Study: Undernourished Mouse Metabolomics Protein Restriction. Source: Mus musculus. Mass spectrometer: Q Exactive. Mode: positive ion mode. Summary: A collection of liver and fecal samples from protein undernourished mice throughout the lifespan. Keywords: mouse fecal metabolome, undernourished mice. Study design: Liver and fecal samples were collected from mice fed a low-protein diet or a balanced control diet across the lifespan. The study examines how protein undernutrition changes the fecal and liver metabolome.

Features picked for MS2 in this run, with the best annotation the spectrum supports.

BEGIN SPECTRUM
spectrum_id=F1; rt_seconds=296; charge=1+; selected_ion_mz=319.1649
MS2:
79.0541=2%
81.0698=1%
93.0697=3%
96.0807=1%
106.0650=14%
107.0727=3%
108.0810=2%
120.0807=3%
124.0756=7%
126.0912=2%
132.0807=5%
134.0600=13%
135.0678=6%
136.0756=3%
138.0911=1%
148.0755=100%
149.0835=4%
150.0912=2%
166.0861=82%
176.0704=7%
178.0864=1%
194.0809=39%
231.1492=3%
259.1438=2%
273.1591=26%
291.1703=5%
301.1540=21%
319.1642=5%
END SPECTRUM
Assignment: Ion C17H23N2O4+, likely [M+H]+ of C17H22N2O4; structure open. Estimated probability 0.86.
Peaks: 319.1642: precursor; 301.1540: C17H21N2O3+; 291.1703: C16H23N2O3+; 273.1591: C16H21N2O2+; 194.0809: C10H12NO3+; 176.0704: C10H10NO2+; 166.0861: C9H12NO2+; 148.0755: C9H10NO+; 134.0600: C8H8NO+; 132.0807: C9H10N+; 124.0756: C7H10NO+; 106.0650: C7H8N+

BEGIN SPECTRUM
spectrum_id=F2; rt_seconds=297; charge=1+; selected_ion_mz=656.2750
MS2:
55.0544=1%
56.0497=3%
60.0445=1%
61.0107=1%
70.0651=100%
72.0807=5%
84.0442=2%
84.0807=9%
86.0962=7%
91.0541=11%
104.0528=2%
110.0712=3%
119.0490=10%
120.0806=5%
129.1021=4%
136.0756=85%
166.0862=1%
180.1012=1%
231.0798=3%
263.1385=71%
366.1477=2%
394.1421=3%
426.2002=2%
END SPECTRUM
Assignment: Ion C32H42N5O8S+, likely [M+H]+ of C32H41N5O8S; structure open. Estimated probability 0.96.
Peaks: 263.1385: C14H19N2O3+; 136.0756: C8H10NO+; 129.1021: C6H13N2O+; 120.0806: C8H10N+; 119.0490: C8H7O+; 91.0541: C7H7+; 86.0962: C5H12N+; 84.0807: C5H10N+; 72.0807: C4H10N+; 70.0651: C4H8N+

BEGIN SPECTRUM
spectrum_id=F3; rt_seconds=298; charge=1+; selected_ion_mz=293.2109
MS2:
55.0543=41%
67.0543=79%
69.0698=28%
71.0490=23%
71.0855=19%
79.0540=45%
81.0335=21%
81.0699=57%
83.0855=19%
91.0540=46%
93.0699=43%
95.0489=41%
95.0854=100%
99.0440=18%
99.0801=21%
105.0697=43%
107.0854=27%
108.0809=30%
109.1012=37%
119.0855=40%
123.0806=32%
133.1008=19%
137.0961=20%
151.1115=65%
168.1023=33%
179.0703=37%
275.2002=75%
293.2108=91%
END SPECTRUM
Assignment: The ion is C18H29O3+. Estimated probability 1.00.
Peaks: 293.2108: precursor; 275.2002: C18H27O2+; 179.0703: C10H11O3+; 151.1115: C10H15O+; 137.0961: C9H13O+; 133.1008: C10H13+; 123.0806: C8H11O+; 119.0855: C9H11+; 109.1012: C8H13+; 107.0854: C8H11+; 105.0697: C8H9+; 99.0801: C6H11O+; 99.0440: C5H7O2+; 95.0854: C7H11+; 95.0489: C6H7O+; 93.0699: C7H9+; 91.0540: C7H7+; 83.0855: C6H11+; 81.0699: C6H9+; 81.0335: C5H5O+; 79.0540: C6H7+; 71.0855: C5H11+; 71.0490: C4H7O+; 69.0698: C5H9+; 67.0543: C5H7+; 55.0543: C4H7+

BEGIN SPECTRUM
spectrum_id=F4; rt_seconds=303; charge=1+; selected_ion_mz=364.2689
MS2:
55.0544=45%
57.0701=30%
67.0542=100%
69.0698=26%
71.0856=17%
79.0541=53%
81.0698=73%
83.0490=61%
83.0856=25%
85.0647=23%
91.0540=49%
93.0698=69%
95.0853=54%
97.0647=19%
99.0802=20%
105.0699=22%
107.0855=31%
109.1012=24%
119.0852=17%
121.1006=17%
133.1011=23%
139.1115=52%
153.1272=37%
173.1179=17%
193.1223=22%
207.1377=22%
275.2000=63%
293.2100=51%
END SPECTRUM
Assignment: Ion C18H38NO6+, likely [M+NH4]+ of C18H34O6; structure open. Estimated probability 0.99.
Peaks: 293.2100: C18H29O3+; 275.2000: C18H27O2+; 193.1223: C12H17O2+; 173.1179: C9H17O3+; 153.1272: C10H17O+; 139.1115: C9H15O+; 133.1011: C10H13+; 121.1006: C9H13+; 119.0852: C9H11+; 109.1012: C8H13+; 107.0855: C8H11+; 105.0699: C8H9+; 99.0802: C6H11O+; 97.0647: C6H9O+; 95.0853: C7H11+; 93.0698: C7H9+; 91.0540: C7H7+; 85.0647: C5H9O+; 83.0856: C6H11+; 83.0490: C5H7O+; 81.0698: C6H9+; 79.0541: C6H7+; 71.0856: C5H11+; 69.0698: C5H9+; 67.0542: C5H7+; 57.0701: C4H9+; 55.0544: C4H7+

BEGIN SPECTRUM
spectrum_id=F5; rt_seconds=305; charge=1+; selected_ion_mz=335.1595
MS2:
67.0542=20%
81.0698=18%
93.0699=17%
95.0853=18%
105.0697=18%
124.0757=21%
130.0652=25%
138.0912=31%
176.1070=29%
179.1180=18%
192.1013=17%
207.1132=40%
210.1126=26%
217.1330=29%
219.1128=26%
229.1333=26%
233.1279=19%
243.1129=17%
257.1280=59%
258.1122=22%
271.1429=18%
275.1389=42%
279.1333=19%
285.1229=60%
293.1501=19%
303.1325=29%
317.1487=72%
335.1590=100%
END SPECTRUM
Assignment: Tentative composition C17H23N2O5+. Estimated probability 0.85.
Peaks: 335.1590: precursor; 317.1487: C17H21N2O4+; 303.1325: C16H19N2O4+; 293.1501: C15H21N2O4+; 285.1229: C16H17N2O3+; 279.1333: C14H19N2O4+; 275.1389: C15H19N2O3+; 271.1429: C16H19N2O2+; 258.1122: C15H16NO3+; 257.1280: C15H17N2O2+; 243.1129: C14H15N2O2+; 233.1279: C13H17N2O2+; 229.1333: C14H17N2O+; 219.1128: C12H15N2O2+; 217.1330: C13H17N2O+; 210.1126: C11H16NO3+; 207.1132: C11H15N2O2+; 192.1013: C11H14NO2+; 179.1180: C10H15N2O+; 176.1070: C11H14NO+; 138.0912: C8H12NO+; 130.0652: C9H8N+; 124.0757: C7H10NO+; 105.0697: C8H9+; 95.0853: C7H11+; 93.0699: C7H9+; 81.0698: C6H9+; 67.0542: C5H7+

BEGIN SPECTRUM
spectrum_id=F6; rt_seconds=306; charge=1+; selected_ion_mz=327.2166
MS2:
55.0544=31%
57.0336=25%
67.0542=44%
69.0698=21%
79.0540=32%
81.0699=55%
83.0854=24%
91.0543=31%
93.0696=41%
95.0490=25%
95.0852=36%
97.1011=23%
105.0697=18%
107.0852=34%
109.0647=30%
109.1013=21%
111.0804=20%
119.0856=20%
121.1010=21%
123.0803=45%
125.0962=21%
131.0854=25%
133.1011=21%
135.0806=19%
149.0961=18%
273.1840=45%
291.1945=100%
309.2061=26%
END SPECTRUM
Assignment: The ion is C18H31O5+. Estimated probability 1.00.
Peaks: 309.2061: C18H29O4+; 291.1945: C18H27O3+; 273.1840: C18H25O2+; 149.0961: C10H13O+; 135.0806: C9H11O+; 133.1011: C10H13+; 131.0854: C10H11+; 125.0962: C8H13O+; 123.0803: C8H11O+; 121.1010: C9H13+; 119.0856: C9H11+; 111.0804: C7H11O+; 109.1013: C8H13+; 109.0647: C7H9O+; 107.0852: C8H11+; 105.0697: C8H9+; 97.1011: C7H13+; 95.0852: C7H11+; 95.0490: C6H7O+; 93.0696: C7H9+; 91.0543: C7H7+; 83.0854: C6H11+; 81.0699: C6H9+; 79.0540: C6H7+; 69.0698: C5H9+; 67.0542: C5H7+; 57.0336: C3H5O+; 55.0544: C4H7+

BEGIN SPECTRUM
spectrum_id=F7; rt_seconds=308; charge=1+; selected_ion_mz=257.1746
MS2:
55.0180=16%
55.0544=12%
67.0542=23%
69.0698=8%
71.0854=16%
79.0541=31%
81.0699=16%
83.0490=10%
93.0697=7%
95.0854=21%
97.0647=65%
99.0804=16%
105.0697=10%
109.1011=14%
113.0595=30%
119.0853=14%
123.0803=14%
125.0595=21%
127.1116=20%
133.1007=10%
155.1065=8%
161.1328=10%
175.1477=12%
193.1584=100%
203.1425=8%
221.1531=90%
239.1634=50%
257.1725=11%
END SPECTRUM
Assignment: The ion is C14H25O4+. Estimated probability 1.00.
Peaks: 257.1725: precursor; 239.1634: C14H23O3+; 221.1531: C14H21O2+; 203.1425: C14H19O+; 193.1584: C13H21O+; 175.1477: C13H19+; 161.1328: C12H17+; 155.1065: C9H15O2+; 133.1007: C10H13+; 127.1116: C8H15O+; 125.0595: C7H9O2+; 123.0803: C8H11O+; 119.0853: C9H11+; 113.0595: C6H9O2+; 109.1011: C8H13+; 105.0697: C8H9+; 99.0804: C6H11O+; 97.0647: C6H9O+; 95.0854: C7H11+; 93.0697: C7H9+; 83.0490: C5H7O+; 81.0699: C6H9+; 79.0541: C6H7+; 71.0854: C5H11+; 69.0698: C5H9+; 67.0542: C5H7+; 55.0544: C4H7+; 55.0180: C3H3O+

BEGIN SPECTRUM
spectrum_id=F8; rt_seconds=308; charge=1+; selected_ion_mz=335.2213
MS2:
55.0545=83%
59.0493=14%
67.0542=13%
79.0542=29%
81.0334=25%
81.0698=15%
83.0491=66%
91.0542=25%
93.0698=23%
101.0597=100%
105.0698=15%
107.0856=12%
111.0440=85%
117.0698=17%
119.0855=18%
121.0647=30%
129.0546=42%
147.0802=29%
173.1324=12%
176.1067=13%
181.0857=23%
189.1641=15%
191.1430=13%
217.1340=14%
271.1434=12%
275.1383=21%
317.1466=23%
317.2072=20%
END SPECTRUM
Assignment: The ion is C20H31O4+. Estimated probability 1.00.
Peaks: 191.1430: C13H19O+; 189.1641: C14H21+; 181.0857: C10H13O3+; 173.1324: C13H17+; 147.0802: C10H11O+; 129.0546: C6H9O3+; 121.0647: C8H9O+; 119.0855: C9H11+; 117.0698: C9H9+; 111.0440: C6H7O2+; 107.0856: C8H11+; 105.0698: C8H9+; 101.0597: C5H9O2+; 93.0698: C7H9+; 91.0542: C7H7+; 83.0491: C5H7O+; 81.0698: C6H9+; 81.0334: C5H5O+; 79.0542: C6H7+; 67.0542: C5H7+; 59.0493: C3H7O+; 55.0545: C4H7+

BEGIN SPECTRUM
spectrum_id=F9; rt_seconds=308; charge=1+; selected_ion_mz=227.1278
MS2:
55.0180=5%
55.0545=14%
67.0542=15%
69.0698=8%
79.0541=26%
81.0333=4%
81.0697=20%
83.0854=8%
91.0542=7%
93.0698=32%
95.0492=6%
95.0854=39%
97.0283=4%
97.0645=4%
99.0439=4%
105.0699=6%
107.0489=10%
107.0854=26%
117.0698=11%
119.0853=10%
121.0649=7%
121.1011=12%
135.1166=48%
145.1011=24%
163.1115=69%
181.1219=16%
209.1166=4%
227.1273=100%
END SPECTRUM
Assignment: The ion is C12H19O4+. Estimated probability 1.00.
Peaks: 227.1273: precursor; 209.1166: C12H17O3+; 181.1219: C11H17O2+; 163.1115: C11H15O+; 145.1011: C11H13+; 135.1166: C10H15+; 121.1011: C9H13+; 121.0649: C8H9O+; 119.0853: C9H11+; 117.0698: C9H9+; 107.0854: C8H11+; 107.0489: C7H7O+; 105.0699: C8H9+; 99.0439: C5H7O2+; 97.0645: C6H9O+; 97.0283: C5H5O2+; 95.0854: C7H11+; 95.0492: C6H7O+; 93.0698: C7H9+; 91.0542: C7H7+; 83.0854: C6H11+; 81.0697: C6H9+; 81.0333: C5H5O+; 79.0541: C6H7+; 69.0698: C5H9+; 67.0542: C5H7+; 55.0545: C4H7+; 55.0180: C3H3O+

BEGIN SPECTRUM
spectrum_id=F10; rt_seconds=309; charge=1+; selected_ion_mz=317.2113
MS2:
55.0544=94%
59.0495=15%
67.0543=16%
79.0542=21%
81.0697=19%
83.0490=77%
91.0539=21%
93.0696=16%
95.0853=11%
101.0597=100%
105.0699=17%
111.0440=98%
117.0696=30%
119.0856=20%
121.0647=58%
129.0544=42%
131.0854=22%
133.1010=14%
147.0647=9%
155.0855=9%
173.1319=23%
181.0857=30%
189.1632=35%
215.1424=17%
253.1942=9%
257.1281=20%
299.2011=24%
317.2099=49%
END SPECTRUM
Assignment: The ion is C20H29O3+. Estimated probability 1.00. Co-elutes with F8, which gives this ion as a fragment: possibly formed in the source.
Peaks: 317.2099: precursor; 299.2011: C20H27O2+; 253.1942: C19H25+; 215.1424: C15H19O+; 189.1632: C14H21+; 181.0857: C10H13O3+; 173.1319: C13H17+; 155.0855: C12H11+; 133.1010: C10H13+; 131.0854: C10H11+; 129.0544: C6H9O3+; 121.0647: C8H9O+; 119.0856: C9H11+; 117.0696: C9H9+; 111.0440: C6H7O2+; 105.0699: C8H9+; 101.0597: C5H9O2+; 95.0853: C7H11+; 93.0696: C7H9+; 91.0539: C7H7+; 83.0490: C5H7O+; 81.0697: C6H9+; 79.0542: C6H7+; 67.0543: C5H7+; 59.0495: C3H7O+; 55.0544: C4H7+

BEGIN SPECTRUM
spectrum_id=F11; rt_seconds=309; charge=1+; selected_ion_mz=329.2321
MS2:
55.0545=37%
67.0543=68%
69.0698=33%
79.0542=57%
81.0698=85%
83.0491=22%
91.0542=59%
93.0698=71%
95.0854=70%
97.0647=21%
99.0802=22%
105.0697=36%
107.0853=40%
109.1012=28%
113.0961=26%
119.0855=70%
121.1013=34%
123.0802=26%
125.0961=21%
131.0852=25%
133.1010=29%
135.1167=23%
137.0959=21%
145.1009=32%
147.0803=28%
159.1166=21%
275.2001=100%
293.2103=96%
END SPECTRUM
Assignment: The ion is C18H33O5+. Estimated probability 1.00.
Peaks: 293.2103: C18H29O3+; 275.2001: C18H27O2+; 159.1166: C12H15+; 147.0803: C10H11O+; 145.1009: C11H13+; 137.0959: C9H13O+; 135.1167: C10H15+; 133.1010: C10H13+; 131.0852: C10H11+; 125.0961: C8H13O+; 123.0802: C8H11O+; 121.1013: C9H13+; 119.0855: C9H11+; 113.0961: C7H13O+; 109.1012: C8H13+; 107.0853: C8H11+; 105.0697: C8H9+; 99.0802: C6H11O+; 97.0647: C6H9O+; 95.0854: C7H11+; 93.0698: C7H9+; 91.0542: C7H7+; 83.0491: C5H7O+; 81.0698: C6H9+; 79.0542: C6H7+; 69.0698: C5H9+; 67.0543: C5H7+; 55.0545: C4H7+

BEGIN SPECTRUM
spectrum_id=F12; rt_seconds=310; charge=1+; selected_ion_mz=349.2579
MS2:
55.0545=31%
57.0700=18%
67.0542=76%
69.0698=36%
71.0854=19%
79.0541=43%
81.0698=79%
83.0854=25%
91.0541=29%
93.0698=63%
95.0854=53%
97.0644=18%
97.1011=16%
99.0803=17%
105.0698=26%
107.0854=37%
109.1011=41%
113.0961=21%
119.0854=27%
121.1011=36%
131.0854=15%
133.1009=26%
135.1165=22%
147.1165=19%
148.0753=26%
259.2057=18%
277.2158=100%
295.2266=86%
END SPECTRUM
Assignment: Ion C18H37O6+, likely [M+H]+ of C18H36O6; structure open. Likely class: Fatty Acyls. Estimated probability 0.98.
Structure candidates for C18H36O6 [M+H]+, most likely first: 9,10,12,13-Tetrahydroxyoctadecanoic acid, CCCCCC(O)C(O)CC(O)C(O)CCCCCCCC(=O)O: 0.19; O=C(O)CCCCCCCC(O)CCC(O)C(O)CCCCCO (in silico): 0.05; something else: 0.76
Peaks: 295.2266: C18H31O3+; 277.2158: C18H29O2+; 259.2057: C18H27O+; 147.1165: C11H15+; 135.1165: C10H15+; 133.1009: C10H13+; 131.0854: C10H11+; 121.1011: C9H13+; 119.0854: C9H11+; 113.0961: C7H13O+; 109.1011: C8H13+; 107.0854: C8H11+; 105.0698: C8H9+; 99.0803: C6H11O+; 97.1011: C7H13+; 97.0644: C6H9O+; 95.0854: C7H11+; 93.0698: C7H9+; 91.0541: C7H7+; 83.0854: C6H11+; 81.0698: C6H9+; 79.0541: C6H7+; 71.0854: C5H11+; 69.0698: C5H9+; 67.0542: C5H7+; 57.0700: C4H9+; 55.0545: C4H7+
